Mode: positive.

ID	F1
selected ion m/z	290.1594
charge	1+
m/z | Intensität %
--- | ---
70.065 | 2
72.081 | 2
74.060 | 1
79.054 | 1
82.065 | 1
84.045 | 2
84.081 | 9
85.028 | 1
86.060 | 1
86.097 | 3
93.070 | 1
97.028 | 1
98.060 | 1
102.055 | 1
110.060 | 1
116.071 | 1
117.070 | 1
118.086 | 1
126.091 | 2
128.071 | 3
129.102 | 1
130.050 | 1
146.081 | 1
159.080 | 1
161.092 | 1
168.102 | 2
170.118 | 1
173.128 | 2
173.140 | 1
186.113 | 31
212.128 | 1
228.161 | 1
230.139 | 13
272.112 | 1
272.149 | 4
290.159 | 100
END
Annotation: Composition C13H24NO6+; not identified further. Confidence 0.95. Retention 74 s.
Peak assignments: 70.065 C4H8N+; 72.081 C4H10N+; 82.065 C5H8N+; 84.045 C4H6NO+; 84.081 C5H10N+; 86.097 C5H12N+; 110.060 C6H8NO+; 117.070 C9H9+; 126.091 C7H12NO+; 128.071 C6H10NO2+; 168.102 C9H14NO2+; 186.113 C9H16NO3+; 230.139 C11H20NO4+ (C2H4O2 lost); 272.149 C13H22NO5+ (H2O lost); 290.159 C13H24NO6+ (precursor)

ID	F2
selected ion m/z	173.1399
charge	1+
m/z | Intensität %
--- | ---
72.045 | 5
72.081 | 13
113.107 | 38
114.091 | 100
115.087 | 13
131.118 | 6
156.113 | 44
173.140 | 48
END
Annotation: Acetylagmatine, C7H16N4O, [M+H]+, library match (level 2). SMILES NC(N)=NCCCCNC(C)=O. Retention 74 s.
Peak assignments: 113.107 C6H13N2+ (CH4N2O lost); 114.091 C6H12NO+ from *CCCCNC(C)=O; 115.087 C5H11N2O+ (C2H6N2 lost); 131.118 C6H15N2O+ (CH2N2 lost); 156.113 C7H14N3O+ (NH3 lost); 173.140 C7H17N4O+ (precursor)

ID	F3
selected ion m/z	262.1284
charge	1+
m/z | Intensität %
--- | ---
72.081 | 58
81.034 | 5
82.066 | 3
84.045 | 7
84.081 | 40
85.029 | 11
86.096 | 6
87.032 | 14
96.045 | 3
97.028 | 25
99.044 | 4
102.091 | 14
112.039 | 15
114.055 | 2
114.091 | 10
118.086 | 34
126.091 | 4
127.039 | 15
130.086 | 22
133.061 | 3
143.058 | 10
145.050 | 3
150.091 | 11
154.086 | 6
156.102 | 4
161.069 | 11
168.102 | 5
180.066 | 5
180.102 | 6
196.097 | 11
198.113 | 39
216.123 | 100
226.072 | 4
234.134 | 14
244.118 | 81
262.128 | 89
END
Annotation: Composition C11H20NO6+; not identified further. Class: Carboxylic acids and derivatives. Confidence 1.00. Retention 75 s.
Peak assignments: 72.081 C4H10N+; 81.034 C5H5O+; 84.045 C4H6NO+; 84.081 C5H10N+; 85.029 C4H5O2+; 86.096 C5H12N+; 97.028 C5H5O2+; 99.044 C5H7O2+; 102.091 C5H12NO+; 112.039 C5H6NO2+; 114.091 C6H12NO+; 118.086 C5H12NO2+; 127.039 C6H7O3+; 130.086 C6H12NO2+; 150.091 C9H12NO+; 154.086 C8H12NO2+; 156.102 C8H14NO2+; 168.102 C9H14NO2+ (C2H6O4 lost); 180.066 C9H10NO3+ (C2H10O3 lost); 180.102 C10H14NO2+ (CH6O4 lost); 196.097 C10H14NO3+ (CH6O3 lost); 198.113 C10H16NO3+ (CH2O2 + H2O lost); 216.123 C10H18NO4+ (CH2O2 lost); 234.134 C10H20NO5+ (CO lost); 244.118 C11H18NO5+ (H2O lost); 262.128 C11H20NO6+ (precursor)

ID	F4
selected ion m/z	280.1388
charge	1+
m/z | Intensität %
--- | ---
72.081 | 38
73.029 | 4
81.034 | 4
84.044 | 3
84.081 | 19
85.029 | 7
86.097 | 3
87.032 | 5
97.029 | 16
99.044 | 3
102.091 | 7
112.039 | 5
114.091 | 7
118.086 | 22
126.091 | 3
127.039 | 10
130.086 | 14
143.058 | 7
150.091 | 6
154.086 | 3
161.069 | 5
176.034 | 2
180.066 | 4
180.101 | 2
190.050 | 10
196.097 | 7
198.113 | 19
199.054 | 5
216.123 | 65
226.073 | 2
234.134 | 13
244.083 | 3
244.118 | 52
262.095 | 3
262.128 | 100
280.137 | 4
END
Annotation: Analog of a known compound (CC(C)(C)C(N)C(=O)OCC(=O)C(O)C(O)C(O)CO); mass difference -14.0157, -CH2. So [M+H]+ of C11H21NO7. Suggests one CH2 fewer (demethylated form or lower homolog). The formula is firmer than the structure. Retention 75 s.
Peak assignments: 72.081 C4H10N+; 84.081 C5H10N+; 85.029 C4H5O2+; 86.097 C5H12N+; 97.029 C5H5O2+; 102.091 C5H12NO+; 114.091 C6H12NO+; 118.086 C5H12NO2+; 130.086 C6H12NO2+; 150.091 C9H12NO+; 154.086 C8H12NO2+; 196.097 C10H14NO3+ (CH8O4 lost); 198.113 C10H16NO3+ (CH6O4 lost); 216.123 C10H18NO4+ (CH2O2 + H2O lost); 234.134 C10H20NO5+ (CH2O2 lost); 244.118 C11H18NO5+ (2 H2O lost); 262.128 C11H20NO6+ (H2O lost); 280.137 C11H22NO7+ (precursor)

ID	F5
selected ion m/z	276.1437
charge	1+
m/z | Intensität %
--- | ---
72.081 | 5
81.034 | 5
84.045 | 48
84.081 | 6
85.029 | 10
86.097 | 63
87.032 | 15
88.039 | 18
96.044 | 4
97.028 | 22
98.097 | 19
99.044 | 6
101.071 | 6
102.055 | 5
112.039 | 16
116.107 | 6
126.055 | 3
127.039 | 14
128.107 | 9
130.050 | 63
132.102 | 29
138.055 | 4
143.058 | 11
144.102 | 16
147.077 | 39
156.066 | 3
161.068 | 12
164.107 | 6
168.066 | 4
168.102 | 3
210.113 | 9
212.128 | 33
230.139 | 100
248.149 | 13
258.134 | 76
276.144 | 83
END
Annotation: Best ion formula, uncertain: C12H22NO6+. Confidence 0.80. Retention 75 s.
Peak assignments: 72.081 C4H10N+; 81.034 C5H5O+; 84.045 C4H6NO+; 84.081 C5H10N+; 85.029 C4H5O2+; 86.097 C5H12N+; 88.039 C3H6NO2+; 97.028 C5H5O2+; 98.097 C6H12N+; 99.044 C5H7O2+; 102.055 C4H8NO2+; 112.039 C5H6NO2+; 116.107 C6H14NO+; 127.039 C6H7O3+; 128.107 C7H14NO+; 130.050 C5H8NO3+; 132.102 C6H14NO2+; 144.102 C7H14NO2+; 164.107 C10H14NO+; 210.113 C11H16NO3+ (CH6O3 lost); 212.128 C11H18NO3+ (CH2O2 + H2O lost); 230.139 C11H20NO4+ (CH2O2 lost); 248.149 C11H22NO5+ (CO lost); 258.134 C12H20NO5+ (H2O lost); 276.144 C12H22NO6+ (precursor)

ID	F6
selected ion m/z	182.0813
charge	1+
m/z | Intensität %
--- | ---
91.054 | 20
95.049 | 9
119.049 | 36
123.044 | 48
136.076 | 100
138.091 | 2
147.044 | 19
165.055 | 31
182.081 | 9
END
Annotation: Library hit: Tyrosine; C9H11NO3; [M+H]+; c1(CC(N)C(=O)O)ccc(O)cc1. (Organic acids and derivatives / Carboxylic acids and derivatives). Retention 75 s.
Peak assignments: 91.054 C7H7+ (C2H5NO3 lost); 95.049 C6H7O+ (C3H5NO2 lost); 119.049 C8H7O+ (CH5NO2 lost); 123.044 C7H7O2+ (C2H5NO lost); 136.076 C8H10NO+ (CH2O2 lost); 147.044 C9H7O2+ (H2O + NH3 lost); 165.055 C9H9O3+ (NH3 lost); 182.081 C9H12NO3+ (precursor)

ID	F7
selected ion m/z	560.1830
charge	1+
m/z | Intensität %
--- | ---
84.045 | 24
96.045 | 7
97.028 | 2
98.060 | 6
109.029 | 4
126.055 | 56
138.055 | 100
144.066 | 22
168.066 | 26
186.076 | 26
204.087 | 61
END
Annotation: Composition C20H34NO17+; not identified further. Class: Organooxygen compounds. Confidence 0.99. Retention 76 s.
Peak assignments: 84.045 C4H6NO+; 96.045 C5H6NO+; 98.060 C5H8NO+; 126.055 C6H8NO2+; 138.055 C7H8NO2+; 144.066 C6H10NO3+; 168.066 C8H10NO3+; 186.076 C8H12NO4+; 204.087 C8H14NO5+

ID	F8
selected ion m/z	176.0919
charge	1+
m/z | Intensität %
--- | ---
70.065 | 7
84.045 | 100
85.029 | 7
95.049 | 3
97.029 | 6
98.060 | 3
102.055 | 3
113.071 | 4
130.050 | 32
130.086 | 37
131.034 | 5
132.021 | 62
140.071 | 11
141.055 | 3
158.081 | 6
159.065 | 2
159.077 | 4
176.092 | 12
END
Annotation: Likely formula C7H13NO4 ([M+H]+, ion C7H14NO4+). Class: Carboxylic acids and derivatives. Confidence 0.99. Retention 76 s.
Peak assignments: 70.065 C4H8N+; 84.045 C4H6NO+ (C3H8O3 lost); 85.029 C4H5O2+ (C3H9NO2 lost); 97.029 C5H5O2+ (C2H9NO2 lost); 130.050 C5H8NO3+ (C2H6O lost); 130.086 C6H12NO2+ (CH2O2 lost); 131.034 C5H7O4+ (C2H7N lost); 140.071 C7H10NO2+ (2 H2O lost); 158.081 C7H12NO3+ (H2O lost); 176.092 C7H14NO4+ (precursor)
Possible structures for C7H13NO4 [M+H]+ (probability): Poly(gamma-ethyl L-glutamate), CCOC(=O)CCC(N)C(=O)O 0.57; none of these 0.43

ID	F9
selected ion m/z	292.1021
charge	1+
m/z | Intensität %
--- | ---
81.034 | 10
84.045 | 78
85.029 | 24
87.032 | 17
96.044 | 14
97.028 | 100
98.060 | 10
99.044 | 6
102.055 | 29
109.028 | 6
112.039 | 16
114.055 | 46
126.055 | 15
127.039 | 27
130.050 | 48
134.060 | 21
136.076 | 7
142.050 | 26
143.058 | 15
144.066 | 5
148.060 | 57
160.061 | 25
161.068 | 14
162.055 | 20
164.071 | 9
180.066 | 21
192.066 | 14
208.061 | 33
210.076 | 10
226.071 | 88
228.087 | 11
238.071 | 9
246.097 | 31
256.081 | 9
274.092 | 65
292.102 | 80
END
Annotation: Composition C11H18NO8+; not identified further. Confidence 1.00. Retention 85 s.
Peak assignments: 81.034 C5H5O+; 84.045 C4H6NO+; 85.029 C4H5O2+; 96.044 C5H6NO+; 97.028 C5H5O2+; 98.060 C5H8NO+; 99.044 C5H7O2+; 102.055 C4H8NO2+; 109.028 C6H5O2+; 112.039 C5H6NO2+; 114.055 C5H8NO2+; 126.055 C6H8NO2+; 127.039 C6H7O3+; 130.050 C5H8NO3+; 134.060 C8H8NO+; 136.076 C8H10NO+; 142.050 C6H8NO3+; 144.066 C6H10NO3+; 148.060 C5H10NO4+; 160.061 C6H10NO4+; 162.055 C9H8NO2+; 164.071 C9H10NO2+; 180.066 C9H10NO3+; 192.066 C10H10NO3+; 208.061 C10H10NO4+ (CH8O4 lost); 210.076 C10H12NO4+ (CH6O4 lost); 226.071 C10H12NO5+ (CH6O3 lost); 228.087 C10H14NO5+ (CH2O2 + H2O lost); 238.071 C11H12NO5+ (3 H2O lost); 246.097 C10H16NO6+ (CH2O2 lost); 256.081 C11H14NO6+ (2 H2O lost); 274.092 C11H16NO7+ (H2O lost); 292.102 C11H18NO8+ (precursor)

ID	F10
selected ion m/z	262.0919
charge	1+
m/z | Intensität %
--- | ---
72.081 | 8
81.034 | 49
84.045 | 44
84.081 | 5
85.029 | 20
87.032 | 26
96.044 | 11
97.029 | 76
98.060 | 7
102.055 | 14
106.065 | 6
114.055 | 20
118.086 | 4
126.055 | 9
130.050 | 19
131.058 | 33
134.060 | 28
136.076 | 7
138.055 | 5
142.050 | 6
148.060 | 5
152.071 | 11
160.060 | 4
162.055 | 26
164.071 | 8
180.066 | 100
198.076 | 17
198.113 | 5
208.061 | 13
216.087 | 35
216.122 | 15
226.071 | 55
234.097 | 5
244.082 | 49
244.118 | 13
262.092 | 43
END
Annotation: Composition C10H16NO7+; not identified further. Confidence 0.94. Retention 86 s.
Peak assignments: 72.081 C4H10N+; 81.034 C5H5O+; 84.045 C4H6NO+; 84.081 C5H10N+; 85.029 C4H5O2+; 96.044 C5H6NO+; 97.029 C5H5O2+; 98.060 C5H8NO+; 102.055 C4H8NO2+; 106.065 C7H8N+; 114.055 C5H8NO2+; 126.055 C6H8NO2+; 130.050 C5H8NO3+; 134.060 C8H8NO+; 136.076 C8H10NO+; 138.055 C7H8NO2+; 142.050 C6H8NO3+; 148.060 C5H10NO4+; 152.071 C8H10NO2+; 160.060 C6H10NO4+; 162.055 C9H8NO2+; 164.071 C9H10NO2+ (CH6O5 lost); 180.066 C9H10NO3+ (CH6O4 lost); 198.076 C9H12NO4+ (CH2O2 + H2O lost); 208.061 C10H10NO4+ (3 H2O lost); 216.087 C9H14NO5+ (CH2O2 lost); 226.071 C10H12NO5+ (2 H2O lost); 234.097 C9H16NO6+ (CO lost); 244.082 C10H14NO6+ (H2O lost); 262.092 C10H16NO7+ (precursor)

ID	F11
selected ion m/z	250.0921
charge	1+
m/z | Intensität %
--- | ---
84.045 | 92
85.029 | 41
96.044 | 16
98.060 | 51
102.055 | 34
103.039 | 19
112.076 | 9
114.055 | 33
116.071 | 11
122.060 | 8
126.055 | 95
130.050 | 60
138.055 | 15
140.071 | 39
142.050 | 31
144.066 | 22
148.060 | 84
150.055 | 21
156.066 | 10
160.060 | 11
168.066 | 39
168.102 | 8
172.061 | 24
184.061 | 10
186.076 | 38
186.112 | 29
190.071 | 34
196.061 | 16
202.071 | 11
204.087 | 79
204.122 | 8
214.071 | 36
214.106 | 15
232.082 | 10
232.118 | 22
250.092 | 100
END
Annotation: Likely formula C9H15NO7 ([M+H]+, ion C9H16NO7+). Confidence 0.91. Retention 86 s.
Peak assignments: 84.045 C4H6NO+; 85.029 C4H5O2+; 96.044 C5H6NO+; 98.060 C5H8NO+; 102.055 C4H8NO2+; 103.039 C4H7O3+; 112.076 C6H10NO+; 114.055 C5H8NO2+; 116.071 C5H10NO2+; 122.060 C7H8NO+; 126.055 C6H8NO2+; 130.050 C5H8NO3+; 138.055 C7H8NO2+; 140.071 C7H10NO2+; 142.050 C6H8NO3+; 144.066 C6H10NO3+; 148.060 C5H10NO4+; 150.055 C8H8NO2+; 156.066 C7H10NO3+ (C2H6O4 lost); 160.060 C6H10NO4+ (C3H6O3 lost); 168.066 C8H10NO3+ (CH6O4 lost); 172.061 C7H10NO4+ (C2H6O3 lost); 184.061 C8H10NO4+ (CH6O3 lost); 186.076 C8H12NO4+ (CH2O2 + H2O lost); 190.071 C7H12NO5+ (C2H4O2 lost); 196.061 C9H10NO4+ (3 H2O lost); 202.071 C8H12NO5+ (CH4O2 lost); 204.087 C8H14NO5+ (CH2O2 lost); 214.071 C9H12NO5+ (2 H2O lost); 232.082 C9H14NO6+ (H2O lost); 250.092 C9H16NO7+ (precursor)
Possible structures for C9H15NO7 [M+H]+ (probability): O=C(O)CCC(NCCC(O)C(=O)O)C(=O)O (in silico) 0.15; CC(N=CC1(O)OCC(O)C(O)C1O)C(=O)O 0.03; O=C(O)CCC(NCC(O)CC(=O)O)C(=O)O (in silico) 0.03; none of these 0.79

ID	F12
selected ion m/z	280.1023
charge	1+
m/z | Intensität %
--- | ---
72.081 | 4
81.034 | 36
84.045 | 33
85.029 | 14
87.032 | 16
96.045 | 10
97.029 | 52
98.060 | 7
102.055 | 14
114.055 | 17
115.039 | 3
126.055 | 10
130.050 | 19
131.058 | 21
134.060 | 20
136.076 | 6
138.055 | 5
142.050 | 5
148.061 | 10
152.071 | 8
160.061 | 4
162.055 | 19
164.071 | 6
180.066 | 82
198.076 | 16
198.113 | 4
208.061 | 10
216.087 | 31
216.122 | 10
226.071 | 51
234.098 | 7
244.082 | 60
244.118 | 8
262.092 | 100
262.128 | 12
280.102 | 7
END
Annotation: Likely formula C10H17NO8 ([M+H]+, ion C10H18NO8+). Confidence 0.98. Retention 86 s.
Peak assignments: 72.081 C4H10N+; 81.034 C5H5O+; 84.045 C4H6NO+; 85.029 C4H5O2+; 96.045 C5H6NO+; 97.029 C5H5O2+; 98.060 C5H8NO+; 102.055 C4H8NO2+; 114.055 C5H8NO2+; 126.055 C6H8NO2+; 130.050 C5H8NO3+; 134.060 C8H8NO+; 136.076 C8H10NO+; 138.055 C7H8NO2+; 142.050 C6H8NO3+; 148.061 C5H10NO4+; 152.071 C8H10NO2+; 160.061 C6H10NO4+; 162.055 C9H8NO2+; 164.071 C9H10NO2+; 180.066 C9H10NO3+; 198.076 C9H12NO4+ (CH6O4 lost); 208.061 C10H10NO4+ (H8O4 lost); 216.087 C9H14NO5+ (CH2O2 + H2O lost); 226.071 C10H12NO5+ (3 H2O lost); 234.098 C9H16NO6+ (CH2O2 lost); 244.082 C10H14NO6+ (2 H2O lost); 262.092 C10H16NO7+ (H2O lost); 280.102 C10H18NO8+ (precursor)
Possible structures for C10H17NO8 [M+H]+ (probability): O=C(O)CCC(NCC1(O)OCC(O)C1O)C(=O)O (in silico) 0.07; O=C(O)CCC(NCC(=O)C(O)C(O)CO)C(=O)O (in silico) 0.04; NC(CCC(=O)O)C(=O)OCC1OC(O)C(O)C1O 0.04; none of these 0.85

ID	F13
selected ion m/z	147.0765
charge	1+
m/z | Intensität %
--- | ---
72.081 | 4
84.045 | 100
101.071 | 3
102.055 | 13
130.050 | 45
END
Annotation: Glutamine, C5H10N2O3, [M+H]+, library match (level 2). SMILES N=C(O)CCC(N)C(=O)O. (Organic acids and derivatives > Carboxylic acids and derivatives). Retention 87 s.
Peak assignments: 84.045 C4H6NO+ (CH5NO2 lost); 101.071 C4H9N2O+ (CH2O2 lost); 102.055 C4H8NO2+ (CH3NO lost); 130.050 C5H8NO3+ (NH3 lost)

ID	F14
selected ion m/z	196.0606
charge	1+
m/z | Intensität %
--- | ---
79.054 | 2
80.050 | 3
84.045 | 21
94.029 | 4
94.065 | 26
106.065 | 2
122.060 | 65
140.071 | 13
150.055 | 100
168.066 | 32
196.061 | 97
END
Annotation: Composition C9H10NO4+; not identified further. Confidence 1.00. Retention 88 s.
Peak assignments: 84.045 C4H6NO+; 94.065 C6H8N+; 122.060 C7H8NO+ (C2H2O3 lost); 140.071 C7H10NO2+ (C2O2 lost); 150.055 C8H8NO2+ (CH2O2 lost); 168.066 C8H10NO3+ (CO lost); 196.061 C9H10NO4+ (precursor)

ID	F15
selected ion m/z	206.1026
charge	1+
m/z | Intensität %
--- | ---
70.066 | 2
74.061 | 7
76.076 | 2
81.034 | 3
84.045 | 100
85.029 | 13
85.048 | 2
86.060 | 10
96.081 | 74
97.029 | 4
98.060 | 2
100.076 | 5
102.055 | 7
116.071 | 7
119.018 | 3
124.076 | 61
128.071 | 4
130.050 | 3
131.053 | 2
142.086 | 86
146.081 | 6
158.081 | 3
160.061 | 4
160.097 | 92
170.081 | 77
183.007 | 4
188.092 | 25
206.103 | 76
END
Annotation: Likely formula C8H15NO5 ([M+H]+, ion C8H16NO5+). Class: Carboxylic acids and derivatives. Confidence 0.98. Retention 89 s.
Peak assignments: 74.061 C3H8NO+; 84.045 C4H6NO+; 85.029 C4H5O2+; 86.060 C4H8NO+; 96.081 C6H10N+; 97.029 C5H5O2+; 100.076 C5H10NO+; 102.055 C4H8NO2+; 116.071 C5H10NO2+ (C3H6O3 lost); 124.076 C7H10NO+ (CH6O4 lost); 128.071 C6H10NO2+ (C2H6O3 lost); 142.086 C7H12NO2+ (CH2O2 + H2O lost); 146.081 C6H12NO3+ (C2H4O2 lost); 160.097 C7H14NO3+ (CH2O2 lost); 170.081 C8H12NO3+ (2 H2O lost); 188.092 C8H14NO4+ (H2O lost); 206.103 C8H16NO5+ (precursor)

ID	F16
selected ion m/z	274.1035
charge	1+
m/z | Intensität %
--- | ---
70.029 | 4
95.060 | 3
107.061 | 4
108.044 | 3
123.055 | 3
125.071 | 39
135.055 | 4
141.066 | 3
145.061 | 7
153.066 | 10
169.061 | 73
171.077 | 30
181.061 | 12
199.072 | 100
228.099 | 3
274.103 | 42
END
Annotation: Likely formula C10H15N3O6 ([M+H]+, ion C10H16N3O6+). Class: Carboxylic acids and derivatives. Confidence 0.86. Retention 93 s.
Peak assignments: 107.061 C6H7N2+; 125.071 C6H9N2O+; 135.055 C7H7N2O+; 145.061 C5H9N2O3+; 153.066 C7H9N2O2+; 169.061 C7H9N2O3+; 171.077 C7H11N2O3+; 181.061 C8H9N2O3+ (C2H7NO3 lost); 199.072 C8H11N2O4+ (C2H5NO2 lost); 274.103 C10H16N3O6+ (precursor)

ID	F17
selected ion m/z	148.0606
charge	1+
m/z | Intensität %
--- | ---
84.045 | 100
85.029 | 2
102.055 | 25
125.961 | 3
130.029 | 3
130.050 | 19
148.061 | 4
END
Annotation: glutamic acid, NC(CCC(=O)O)C(=O)O; C5H9NO4, [M+H]+. No standard was run. Confidence 0.94. Retention 95 s.
Peak assignments: 84.045 C4H6NO+ (CH2O2 + H2O lost); 102.055 C4H8NO2+ (CH2O2 lost); 130.050 C5H8NO3+ (H2O lost); 148.061 C5H10NO4+ (precursor)
Possible structures for C5H9NO4 [M+H]+ (probability): glutamic acid, NC(CCC(=O)O)C(=O)O 0.94; none of these 0.06

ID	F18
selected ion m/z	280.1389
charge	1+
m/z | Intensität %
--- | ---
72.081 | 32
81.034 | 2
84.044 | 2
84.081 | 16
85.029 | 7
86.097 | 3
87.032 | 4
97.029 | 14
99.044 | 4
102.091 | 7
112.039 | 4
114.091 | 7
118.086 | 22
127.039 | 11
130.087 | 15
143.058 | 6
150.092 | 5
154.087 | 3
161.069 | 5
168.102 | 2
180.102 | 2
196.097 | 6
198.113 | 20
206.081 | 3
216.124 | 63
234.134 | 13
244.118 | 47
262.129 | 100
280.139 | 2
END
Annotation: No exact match. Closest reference: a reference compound, CC(C)(C)C(N)C(=O)OCC(=O)C(O)C(O)C(O)CO ([M+H]+ 294.1547), shifted by -14.0157 (-CH2). That gives C11H21NO7 ([M+H]+). Suggests one CH2 fewer (demethylated form or lower homolog). The scaffold is a hypothesis. Retention 96 s.
Peak assignments: 72.081 C4H10N+; 84.081 C5H10N+; 85.029 C4H5O2+; 86.097 C5H12N+; 97.029 C5H5O2+; 102.091 C5H12NO+; 114.091 C6H12NO+; 118.086 C5H12NO2+; 130.087 C6H12NO2+; 150.092 C9H12NO+; 154.087 C8H12NO2+; 168.102 C9H14NO2+; 196.097 C10H14NO3+ (CH8O4 lost); 198.113 C10H16NO3+ (CH6O4 lost); 216.124 C10H18NO4+ (CH2O2 + H2O lost); 234.134 C10H20NO5+ (CH2O2 lost); 244.118 C11H18NO5+ (2 H2O lost); 262.129 C11H20NO6+ (H2O lost); 280.139 C11H22NO7+ (precursor)

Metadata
Sample origin: Solanum lycopersicum
Mass spectrometer: Q Exactive
Method: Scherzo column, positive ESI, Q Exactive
Extract: methanol-water (1:1)
Time: 1 days post planting
Material: Seedling
Study: Tomato Endophyte Positive Mode
Tags: Tomato, Endophyte
